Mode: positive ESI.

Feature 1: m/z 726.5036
585.4854  100; 299.2574  43 "C18H35O3+"; 119.0851  33 "C9H11+"; 712.8716  32; 57.0708  30 "C4H9+"; 67.0549  29 "C5H7+"; 203.0995  27; 570.3963  26 "C31H57NO6P+ (C9H16O2 lost)"; 323.2408  26; 81.0702  25 "C6H9+"; 254.7641  24; 308.8259  24; 91.0544  23 "C7H7+"; 82.8980  21; 78.9346  21
Call: Fragments are those of a phosphatidylethanolamine. Mass fits PE 35:4, C40H72NO8P, as [M+H]+. RT 384 s. CE 40.

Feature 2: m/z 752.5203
184.0731  100 "C5H15NO4P+"; 611.5011  33; 86.0969  30 "C5H12N+"; 124.9998  20 "C2H6O4P+"; 325.2742  12 "C20H37O3+"; 81.0704  10 "C6H9+"; 91.0546  9 "C7H7+"; 95.0860  9 "C7H11+"; 67.0549  9 "C5H7+"; 79.0549  8 "C6H7+"; 55.0550  8 "C4H7+"; 60.0815  7 "C3H10N+"; 69.0706  6 "C5H9+"; 93.0703  6 "C7H9+"; 71.0736  5; 733.4696  4; 83.0858  4; 97.1015  4
Call: Composition C42H75NO8P+; not identified further. Estimated probability 0.90. RT 397 s. CE 40.

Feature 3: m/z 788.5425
184.0730  100 "C5H15NO4P+"; 603.5339  59 "C39H71O4+ (C3H8NO6P lost)"; 86.0970  39 "C5H12N+"; 186.0774  38 "C8H12NO4+"; 185.0766  38; 124.9998  25 "C2H6O4P+"; 81.0705  20 "C6H9+"; 67.0551  17 "C5H7+"; 95.0859  15 "C7H11+"; 87.1002  13; 57.0707  9 "C4H9+"; 127.0041  9; 60.0816  9 "C3H10N+"; 187.0806  8; 98.9846  7 "H4O4P+"; 71.0736  6; 109.1016  6 "C8H13+"; 69.0706  6 "C5H9+"
Call: Ion C42H79NO10P+, likely [M+H]+ of C42H78NO10P; structure open. Likely class: Glycerophospholipids. Estimated probability 0.97. RT 437 s. CE 40.

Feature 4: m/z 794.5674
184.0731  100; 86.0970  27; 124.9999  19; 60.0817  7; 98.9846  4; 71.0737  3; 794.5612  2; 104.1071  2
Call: Not annotated. RT 380 s. CE 40.

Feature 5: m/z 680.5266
335.2576  100 "C21H35O3+"; 67.0550  67 "C5H7+"; 81.0705  51 "C6H9+"; 79.0547  51 "C6H7+"; 91.0547  48 "C7H7+"; 95.0860  42 "C7H11+"; 93.0703  40 "C7H9+"; 131.0858  27 "C10H11+"; 105.0703  25 "C8H9+"; 119.0855  23 "C9H11+"; 107.0859  21 "C8H11+"; 117.0702  21 "C9H9+"; 385.2746  19 "C25H37O3+"; 109.1015  16 "C8H13+"; 55.0551  14 "C4H7+"; 133.1013  13 "C10H13+"; 311.2371  11 "C22H31O+"; 145.1008  11 "C11H13+"
Call: Tentative composition C43H70NO5+. RT 429 s. CE 40.

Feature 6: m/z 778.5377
184.0730  100 "C5H15NO4P+"; 86.0970  28 "C5H12N+"; 124.9998  19 "C2H6O4P+"; 623.5029  13; 60.0816  7 "C3H10N+"; 58.0660  6 "C3H8N+"; 91.0548  5 "C7H7+"; 637.5163  5; 67.0550  5 "C5H7+"; 98.9845  4 "H4O4P+"; 71.0737  4; 79.0547  3; 81.0705  3; 95.0859  3; 93.0702  2; 57.0706  2; 104.1073  2
Call: Composition C44H77NO8P+; not identified further. Likely class: Glycerophospholipids. Estimated probability 1.00. RT 407 s. CE 40.

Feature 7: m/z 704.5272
184.0731  100 "C5H15NO4P+"; 86.0970  28 "C5H12N+"; 124.9999  22 "C2H6O4P+"; 185.0767  14; 60.0816  6 "C3H10N+"; 87.1002  4; 98.9846  4; 71.0737  4; 91.0547  3; 104.1074  3; 79.0548  2
Call: Ion C38H75NO8P+, likely [M+H]+ of C38H74NO8P; structure open. Likely class: Glycerophospholipids. Estimated probability 0.98. RT 405 s. CE 40.

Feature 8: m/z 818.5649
184.0731  100; 86.0970  36 "C5H12N+"; 649.5192  24; 124.9998  22; 72.0815  20 "C4H10N+"; 170.0569  12 "C8H10O4+•"; 91.0545  9 "C7H7+"; 67.0549  9 "C5H7+"; 98.0969  7 "C6H12N+"; 71.0735  7; 81.0704  7 "C6H9+"; 105.0705  7 "C8H9+"; 79.0546  7 "C6H7+"; 60.0815  7 "C3H10N+"; 196.0729  6; 98.9846  5; 95.0859  5 "C7H11+"; 69.0705  5 "C5H9+"
Call: Composition C45H82NNaO8P+; not identified further. Likely class: Glycerophospholipids. This ion alone may not settle the call. Estimated probability 0.91. RT 416 s. CE 40.

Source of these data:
Source: Mus musculus
Mass spectrometer: Thermo Q Exactive Plus Orbitrap
Study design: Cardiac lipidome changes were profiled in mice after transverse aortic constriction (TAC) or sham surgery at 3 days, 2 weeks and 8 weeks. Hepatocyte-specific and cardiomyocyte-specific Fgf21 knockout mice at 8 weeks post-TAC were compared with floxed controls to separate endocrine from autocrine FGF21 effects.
Sample: material: heart; treatment: sham surgery (control); genotype: Fgf21 floxed control (wild type); method: positive ion mode, reversed phase C18; time: 3 days post-surgery
Data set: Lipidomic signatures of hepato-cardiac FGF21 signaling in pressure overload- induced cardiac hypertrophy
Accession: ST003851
